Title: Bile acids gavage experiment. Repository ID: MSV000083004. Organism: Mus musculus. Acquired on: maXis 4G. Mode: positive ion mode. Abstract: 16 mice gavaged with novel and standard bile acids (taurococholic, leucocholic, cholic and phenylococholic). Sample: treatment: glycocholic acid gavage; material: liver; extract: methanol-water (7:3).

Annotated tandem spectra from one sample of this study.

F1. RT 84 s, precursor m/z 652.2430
Big peaks [25-100%]: 310.1291 [C15H20NO6+], 292.1171 [C15H18NO5+], 178.0876
Mid-size peaks [5-25%]: 472.1814 [C21H30NO11+ (C6H12O6 lost)], 311.1318, 282.1346 [C14H20NO5+], 264.1251, 244.0976 [C14H14NO3+], 241.0790, 166.0880, 136.0622, 127.0389 [C6H7O3+], 120.0818, 85.0317
Best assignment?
Likely formula C27H41NO17 ([M+H]+, ion C27H42NO17+). (p = 0.95)

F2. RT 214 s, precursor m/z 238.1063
Big peaks [25-100%]: 120.0808 [C8H10N+ phenylalanine immonium], 103.0539 [C8H7+ (C4H9NO4 lost)]
Mid-size peaks [5-25%]: 121.0842, 104.0595, 93.0712, 91.0541 [C7H7+ benzyl/tropylium]
Small peaks [0-5%]: 151.9756, 131.0958, 107.0517, 94.0685
Best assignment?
Level 2: N-lactoyl-phenylalanine | C12H15NO4 | [M+H]+ | CC(O)C(=O)NC(Cc1ccccc1)C(=O)O A positional isomer or stereoisomer could give the same spectrum.

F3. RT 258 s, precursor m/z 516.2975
Big peaks [25-100%]: 462.2643, 355.2599, 337.2524 [C24H33O+ (C2H13NO6S lost)], 319.2394, 208.0625, 199.1468, 159.1181, 147.1161 [C11H15+], 126.0227 [C2H8NO3S+]
Mid-size peaks [5-25%]: 480.2744, 213.1626, 211.1458, 177.1301 [C9H21OS+], 161.1306
Which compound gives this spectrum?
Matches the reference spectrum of taurohyocholic acid. Formula C26H45NO7S, ion [M+H]+, structure C1CC2(C)C(CC1O)C(O)C(O)C1C3CCC(C(C)CCC(=O)NCCS(=O)(=O)O)C3(C)CCC12.

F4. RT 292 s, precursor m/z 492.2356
Big peaks [25-100%]: 260.1653 [C16H22NO2+], 216.0312, 148.0423 [C5H10NO2S+], 144.0113 [C5H6NO2S+], 130.0318 [C5H8NOS+], 116.0172 [C4H6NOS+], 105.0017
Mid-size peaks [5-25%]: 417.2040 [C19H33N2O6S+ (C2H5NO2 lost)], 234.0407 [C11H8NO5+], 233.0587 [C8H13N2O4S+], 217.0331, 158.0288 [C2H8NO7+], 129.0664 [C5H9N2O2+], 113.0061 [C5H5OS+]
Identity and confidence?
Likely formula C21H37N3O8S ([M+H]+, ion C21H38N3O8S+). (p = 0.96).
Possible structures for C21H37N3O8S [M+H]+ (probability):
- CCCCCCCCOC(=O)CCSCC(NC(=O)CCC(N)C(=O)O)C(=O)NCC(=O)O (in silico) 11%
- CCCCC(CC)COC(=O)CCSCC(NC(=O)CCC(N)C(=O)O)C(=O)NCC(=O)O (in silico) 6%
- none of these 83%

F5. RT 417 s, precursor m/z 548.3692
Big peaks [25-100%]: 184.0733
Mid-size peaks [5-25%]: 548.3636, 104.1078 [C5H14NO+]
Small peaks [0-5%]: 531.3664, 486.2692, 460.2405, 363.2815, 219.1164, 185.0751, 184.0454, 147.1128, 106.0507, 104.0722, 86.0979
Annotation?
[M+H]+ of LPC 20:2, C28H54NO7P (rule-based lipid annotation).

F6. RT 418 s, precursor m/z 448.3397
Big peaks [25-100%]: 448.3447 [precursor], 144.1034, 85.0289 [C4H5O2+]
Mid-size peaks [5-25%]: 245.2212, 161.0981, 147.1206, 145.1045, 143.0880, 119.0880, 109.0674, 107.0860 [C8H11+], 105.0711, 93.0688, 91.0541 [C7H7+]
Which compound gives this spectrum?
The ion is C27H46NO4+. (p = 0.99)

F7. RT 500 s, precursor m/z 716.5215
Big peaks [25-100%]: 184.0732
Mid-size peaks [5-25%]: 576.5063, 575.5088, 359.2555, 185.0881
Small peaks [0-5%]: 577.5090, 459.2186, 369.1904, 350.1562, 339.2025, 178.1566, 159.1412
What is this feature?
The ion is best explained as C39H75NO8P+.

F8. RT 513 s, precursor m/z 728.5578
Big peaks [25-100%]: 184.0724
Mid-size peaks [5-25%]: 666.4783, 542.4871, 340.2968, 339.2891 [C21H39O3+], 123.1192
Small peaks [0-5%]: 668.4451, 667.5052 [C39H72O6P+ (C2H7NO lost)], 543.4962, 391.2801, 376.2935, 365.2983, 362.2739, 223.0962
Annotation?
Level 4: C41H79NO7P+.

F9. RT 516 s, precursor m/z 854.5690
Big peaks [25-100%]: 184.0724
Mid-size peaks [5-25%]: 854.5759 [precursor], 669.4796, 361.2893 [C27H37+], 337.1560 [C18H26O4P+], 325.2126, 305.9785, 205.1346, 203.1643 [C11H23O3+], 185.0703, 147.1016 [C7H15O3+], 136.0052, 133.0850, 101.0588 [C5H9O2+]
Which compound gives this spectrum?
PC 42:10, C50H80NO8P, [M+H]+; phosphatidylcholine by its class-specific fragments.

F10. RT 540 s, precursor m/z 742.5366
Big peaks [25-100%]: 601.5146, 184.0752
Mid-size peaks [5-25%]: 681.4775, 602.5248, 599.4936, 313.2749 [C19H37O3+], 191.1288 [C9H19O4+], 147.1001
Small peaks [0-5%]: 682.5179 [C39H73NO6P+ (C2H4O2 lost)], 603.5321, 337.2762, 263.2371 [C18H31O+], 164.0092, 121.1049
Identity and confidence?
The ion is C41H77NO8P+. (p = 0.97)

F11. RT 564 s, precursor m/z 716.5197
Big peaks [25-100%]: 575.4990, 184.0736
Mid-size peaks [5-25%]: 577.5264, 576.5042, 294.1643, 235.1520, 222.1773, 165.1639 [C12H21+], 147.1033, 135.0033, 133.0544, 94.0710, 89.0560, 83.0876
Annotation?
The ion is C39H75NO8P+. Class: Glycerophospholipids. (p = 0.99)
